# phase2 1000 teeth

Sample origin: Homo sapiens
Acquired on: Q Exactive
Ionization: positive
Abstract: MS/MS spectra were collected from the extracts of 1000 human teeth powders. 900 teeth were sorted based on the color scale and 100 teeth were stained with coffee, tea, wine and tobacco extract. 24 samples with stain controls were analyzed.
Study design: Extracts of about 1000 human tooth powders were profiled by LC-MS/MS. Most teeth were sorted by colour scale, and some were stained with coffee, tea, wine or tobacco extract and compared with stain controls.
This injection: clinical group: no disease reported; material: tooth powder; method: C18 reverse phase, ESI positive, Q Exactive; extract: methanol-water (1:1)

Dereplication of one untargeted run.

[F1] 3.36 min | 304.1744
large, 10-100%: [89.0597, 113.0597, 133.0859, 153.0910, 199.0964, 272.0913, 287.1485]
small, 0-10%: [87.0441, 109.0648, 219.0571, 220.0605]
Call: Assigned ions: 199.0964 C10H15O4+, 113.0597 C6H9O2+. Ion C14H26NO6+, likely [M+NH4]+ of C14H22O6; structure open.

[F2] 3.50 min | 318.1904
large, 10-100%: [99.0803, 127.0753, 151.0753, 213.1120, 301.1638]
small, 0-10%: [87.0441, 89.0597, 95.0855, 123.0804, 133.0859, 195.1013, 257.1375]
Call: Peaks explained: 301.1638 C15H25O6+, 213.1120 C11H17O4+, 151.0753 C9H11O2+, 127.0753 C7H11O2+, 123.0804 C8H11O+, 99.0803 C6H11O+. The ion is C15H28NO6+.

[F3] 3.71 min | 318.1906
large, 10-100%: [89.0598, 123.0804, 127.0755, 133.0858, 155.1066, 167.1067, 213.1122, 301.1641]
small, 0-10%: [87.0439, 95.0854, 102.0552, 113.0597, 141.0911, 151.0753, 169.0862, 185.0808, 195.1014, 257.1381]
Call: Fragment formulas: 301.1641 C15H25O6+, 213.1122 C11H17O4+, 167.1067 C10H15O2+, 155.1066 C9H15O2+, 133.0858 C6H13O3+, 123.0804 C8H11O+. The ion is C15H28NO6+.

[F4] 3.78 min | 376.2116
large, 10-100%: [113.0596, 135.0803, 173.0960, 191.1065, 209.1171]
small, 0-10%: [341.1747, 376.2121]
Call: Fragments: 341.1747 C21H25O4+, 209.1171 C12H17O3+, 191.1065 C12H15O2+, 173.0960 C12H13O+, 135.0803 C9H11O+, 113.0596 C6H9O2+. The ion is C21H30NO5+. Class: Benzene and substituted derivatives.

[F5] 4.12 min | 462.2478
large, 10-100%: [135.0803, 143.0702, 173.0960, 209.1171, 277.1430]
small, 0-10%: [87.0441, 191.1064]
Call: Fragments: 209.1171 C12H17O3+, 143.0702 C7H11O3+. Ion C25H36NO7+, likely [M+NH4]+ of C25H32O7; structure open. Class: Benzene and substituted derivatives.
Ranked candidates for C25H32O7 [M+NH4]+: C=C(C)C(=O)OCC(O)COc1ccc(C(C)(C)c2ccc(OCC(O)CO)cc2)cc1 (in silico): 0.23; not listed: 0.77

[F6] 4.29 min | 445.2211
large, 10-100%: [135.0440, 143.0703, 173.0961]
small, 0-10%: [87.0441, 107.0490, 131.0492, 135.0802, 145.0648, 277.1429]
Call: Ion C25H33O7+, likely [M+H]+ of C25H32O7; structure open. Class: Benzene and substituted derivatives.
Ranked candidates for C25H32O7 [M+H]+: C=C(C)C(=O)OCC(O)COc1ccc(C(C)(C)c2ccc(OCC(O)CO)cc2)cc1 (in silico): 0.22; not listed: 0.78

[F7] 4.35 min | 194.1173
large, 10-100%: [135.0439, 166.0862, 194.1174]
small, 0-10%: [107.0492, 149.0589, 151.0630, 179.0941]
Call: Fragments: 166.0862 C9H12NO2+, 135.0439 C8H7O2+, 107.0492 C7H7O+. The ion is C11H16NO2+.
Ranked candidates: Ethyl 4-(dimethylamino)benzoate, CCOC(=O)c1ccc(N(C)C)cc1 as [M+H]+: 0.24; 2-ethoxy-4-[1-hydroxy-2-(methylamino)ethyl]phenol, CCOc1cc(C(O)CNC)ccc1O as [M+H-H2O]+: 0.07; not listed: 0.69

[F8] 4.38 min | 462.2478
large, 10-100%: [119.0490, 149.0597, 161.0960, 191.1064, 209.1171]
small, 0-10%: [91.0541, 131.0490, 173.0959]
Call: Assigned ions: 161.0960 C11H13O+, 119.0490 C8H7O+. Ion C25H36NO7+, likely [M+NH4]+ of C25H32O7; structure open.

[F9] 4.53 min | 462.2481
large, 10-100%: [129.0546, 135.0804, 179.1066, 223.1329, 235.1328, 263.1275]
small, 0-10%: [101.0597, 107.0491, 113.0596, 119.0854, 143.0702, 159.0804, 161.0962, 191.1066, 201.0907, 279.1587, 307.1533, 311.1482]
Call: Fragment formulas: 179.1066 C11H15O2+, 135.0804 C9H11O+, 129.0546 C6H9O3+. Ion C25H36NO7+, likely [M+NH4]+ of C25H32O7; structure open. Class: Benzene and substituted derivatives.

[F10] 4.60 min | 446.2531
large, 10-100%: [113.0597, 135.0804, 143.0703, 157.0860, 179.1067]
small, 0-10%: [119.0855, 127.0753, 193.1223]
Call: Assigned ions: 179.1067 C11H15O2+, 157.0860 C8H13O3+, 143.0703 C7H11O3+, 135.0804 C9H11O+, 119.0855 C9H11+, 113.0597 C6H9O2+. Ion C25H36NO6+, likely [M+NH4]+ of C25H32O6; structure open. Class: Benzene and substituted derivatives.
Ranked candidates for C25H32O6 [M+NH4]+: C=C(C)C(=O)OCCOCCOc1ccc(C(C)(C)c2ccc(OCCO)cc2)cc1: 0.46; not listed: 0.54

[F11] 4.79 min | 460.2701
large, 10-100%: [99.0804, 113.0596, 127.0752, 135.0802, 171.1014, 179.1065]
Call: Ion C26H38NO6+, likely [M+NH4]+ of C26H34O6; structure open. Class: Benzene and substituted derivatives.
Ranked candidates for C26H34O6 [M+NH4]+: CC(=O)CCCCC(=O)OCCOc1ccc(C(C)(C)c2ccc(OCCO)cc2)cc1 (in silico): 0.15; not listed: 0.85

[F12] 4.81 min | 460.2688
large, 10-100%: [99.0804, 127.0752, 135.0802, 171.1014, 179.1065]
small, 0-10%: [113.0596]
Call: Peaks explained: 179.1065 C11H15O2+, 171.1014 C9H15O3+, 135.0802 C9H11O+, 127.0752 C7H11O2+, 113.0596 C6H9O2+, 99.0804 C6H11O+. Ion C26H38NO6+, likely [M+NH4]+ of C26H34O6; structure open. Class: Benzene and substituted derivatives.
Ranked candidates for C26H34O6 [M+NH4]+: CC(=O)CCCCC(=O)OCCOc1ccc(C(C)(C)c2ccc(OCCO)cc2)cc1 (in silico): 0.15; not listed: 0.85

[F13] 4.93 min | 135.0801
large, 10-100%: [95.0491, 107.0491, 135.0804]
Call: Assigned ions: 107.0491 C7H7O+, 95.0491 C6H7O+. The ion is C9H11O+. Class: Phenol ethers.

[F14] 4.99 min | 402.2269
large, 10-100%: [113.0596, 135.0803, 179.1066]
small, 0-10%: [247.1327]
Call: Fragment formulas: 179.1066 C11H15O2+, 135.0803 C9H11O+, 113.0596 C6H9O2+. Ion C23H32NO5+, likely [M+NH4]+ of C23H28O5; structure open. Class: Benzene and substituted derivatives.
Ranked candidates for C23H28O5 [M+NH4]+: C=C(C)C(=O)OCCOc1ccc(C(C)(C)c2ccc(OCCO)cc2)cc1 (in silico): 0.20; not listed: 0.80

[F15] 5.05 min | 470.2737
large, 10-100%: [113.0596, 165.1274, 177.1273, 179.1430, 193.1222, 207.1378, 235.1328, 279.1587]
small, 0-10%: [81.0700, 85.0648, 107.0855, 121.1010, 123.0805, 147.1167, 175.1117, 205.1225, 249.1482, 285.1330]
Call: Fragment formulas: 193.1222 C12H17O2+, 179.1430 C12H19O+, 165.1274 C11H17O+, 113.0596 C6H9O2+. Ion C24H40NO8+, likely [M+NH4]+ of C24H36O8; structure open.

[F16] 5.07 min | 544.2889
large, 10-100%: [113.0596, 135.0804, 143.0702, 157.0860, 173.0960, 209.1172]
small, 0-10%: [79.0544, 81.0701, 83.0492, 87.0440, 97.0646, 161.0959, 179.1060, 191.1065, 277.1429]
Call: Fragment formulas: 173.0960 C12H13O+, 143.0702 C7H11O3+. Ion C30H42NO8+, likely [M+NH4]+ of C30H38O8; structure open. Class: Benzene and substituted derivatives.
Ranked candidates for C30H38O8 [M+NH4]+: C=C(C)C(=O)OCC(O)COc1ccc(C(C)(C)c2ccc(OCC(O)COC(=O)C(=C)CC)cc2)cc1 (in silico): 0.13; not listed: 0.87

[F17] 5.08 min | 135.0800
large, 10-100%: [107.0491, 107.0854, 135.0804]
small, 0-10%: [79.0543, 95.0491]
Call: Main product ions: 107.0854 C8H11+, 107.0491 C7H7O+, 95.0491 C6H7O+. The ion is C9H11O+. Class: Phenol ethers. May be an in-source fragment.

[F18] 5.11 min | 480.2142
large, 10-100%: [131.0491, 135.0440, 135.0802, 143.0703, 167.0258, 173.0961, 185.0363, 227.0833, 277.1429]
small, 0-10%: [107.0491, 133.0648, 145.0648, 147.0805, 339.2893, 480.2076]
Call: Ion C25H35ClNO6+, likely [M+NH4]+ of C25H31ClO6; structure open. Class: Benzene and substituted derivatives.
Ranked candidates for C25H31ClO6 [M+NH4]+: C=C(C)C(=O)OCC(O)COc1ccc(C(C)(C)c2ccc(OCC(O)CCl)cc2)cc1 (in silico): 0.22; not listed: 0.78

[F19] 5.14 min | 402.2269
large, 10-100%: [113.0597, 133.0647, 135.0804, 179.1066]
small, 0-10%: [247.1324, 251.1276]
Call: Fragments: 179.1066 C11H15O2+, 135.0804 C9H11O+, 133.0647 C9H9O+, 113.0597 C6H9O2+. Ion C23H32NO5+, likely [M+NH4]+ of C23H28O5; structure open. Class: Benzene and substituted derivatives.
Ranked candidates for C23H28O5 [M+NH4]+: C=C(C)C(=O)OCCOc1ccc(C(C)(C)c2ccc(OCCO)cc2)cc1 (in silico): 0.20; not listed: 0.80

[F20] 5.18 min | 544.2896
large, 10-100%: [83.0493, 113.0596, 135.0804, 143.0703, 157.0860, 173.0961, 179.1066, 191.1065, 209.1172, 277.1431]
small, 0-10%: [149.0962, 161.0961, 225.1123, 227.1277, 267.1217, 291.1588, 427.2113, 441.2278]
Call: Fragment formulas: 173.0961 C12H13O+, 157.0860 C8H13O3+, 143.0703 C7H11O3+. Ion C30H42NO8+, likely [M+NH4]+ of C30H38O8; structure open. Class: Benzene and substituted derivatives.
Ranked candidates for C30H38O8 [M+NH4]+: C=C(C)C(=O)OCC(O)COc1ccc(C(C)(C)c2ccc(OCC(O)COC(=O)C(=C)CC)cc2)cc1 (in silico): 0.13; not listed: 0.87

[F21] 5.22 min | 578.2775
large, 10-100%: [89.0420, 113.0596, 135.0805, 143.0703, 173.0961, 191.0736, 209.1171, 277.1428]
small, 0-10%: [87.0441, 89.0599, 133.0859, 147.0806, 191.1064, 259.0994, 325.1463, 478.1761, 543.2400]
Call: Assigned ions: 173.0961 C12H13O+, 143.0703 C7H11O3+. Ion C30H44NO8S+, likely [M+NH4]+ of C30H40O8S; structure open. Class: Benzene and substituted derivatives.
Ranked candidates for C30H40O8S [M+NH4]+: C=C(C)C(=O)OCC(O)COc1ccc(C(C)(C)c2ccc(OCC(O)COC(=O)C(C)(C)SC)cc2)cc1 (in silico): 0.12; not listed: 0.88

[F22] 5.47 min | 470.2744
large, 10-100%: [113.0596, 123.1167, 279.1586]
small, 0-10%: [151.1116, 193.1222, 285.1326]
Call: Assigned ions: 285.1326 C14H21O6+, 279.1586 C16H23O4+, 123.1167 C9H15+, 113.0596 C6H9O2+. Ion C24H40NO8+, likely [M+NH4]+ of C24H36O8; structure open.

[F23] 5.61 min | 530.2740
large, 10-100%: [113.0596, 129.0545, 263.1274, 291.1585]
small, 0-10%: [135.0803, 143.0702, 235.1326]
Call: Fragments: 263.1274 C15H19O4+, 129.0545 C6H9O3+, 113.0596 C6H9O2+. Ion C29H40NO8+, likely [M+NH4]+ of C29H36O8; structure open. Class: Benzene and substituted derivatives.

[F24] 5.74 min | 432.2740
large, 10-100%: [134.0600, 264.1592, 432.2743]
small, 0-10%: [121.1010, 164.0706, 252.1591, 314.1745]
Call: Peaks explained: 264.1592 C15H22NO3+, 252.1591 C14H22NO3+, 164.0706 C9H10NO2+, 134.0600 C8H8NO+. The ion is C25H38NO5+.

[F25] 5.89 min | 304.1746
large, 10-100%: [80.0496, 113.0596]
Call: Fragment formulas: 113.0596 C6H9O2+, 80.0496 C5H6N+. The ion is C14H26NO6+. Class: Carboxylic acids and derivatives.
Ranked candidates for C14H22O6 [M+NH4]+: C=C(C)C(=O)OCCOCCOCCOC(=O)C(=C)C: 0.30; not listed: 0.70

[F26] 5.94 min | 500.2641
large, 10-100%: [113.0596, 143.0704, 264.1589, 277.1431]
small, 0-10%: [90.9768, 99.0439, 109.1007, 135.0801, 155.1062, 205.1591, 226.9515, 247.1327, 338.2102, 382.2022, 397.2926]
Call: Peaks explained: 143.0704 C7H11O3+, 113.0596 C6H9O2+. The ion is C28H38NO7+. Class: Benzene and substituted derivatives.

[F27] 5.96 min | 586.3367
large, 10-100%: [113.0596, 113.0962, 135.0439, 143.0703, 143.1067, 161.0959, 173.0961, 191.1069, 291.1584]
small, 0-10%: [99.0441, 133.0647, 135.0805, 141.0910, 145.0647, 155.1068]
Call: Assigned ions: 173.0961 C12H13O+, 143.0703 C7H11O3+, 113.0596 C6H9O2+. Ion C33H48NO8+, likely [M+NH4]+ of C33H44O8; structure open. Class: Benzene and substituted derivatives.

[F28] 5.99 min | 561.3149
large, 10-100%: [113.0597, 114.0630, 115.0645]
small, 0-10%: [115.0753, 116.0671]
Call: No annotation.

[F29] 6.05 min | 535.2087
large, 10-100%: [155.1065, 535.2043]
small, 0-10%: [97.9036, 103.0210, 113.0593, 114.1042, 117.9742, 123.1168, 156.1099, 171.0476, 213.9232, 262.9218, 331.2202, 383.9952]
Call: Unassigned.
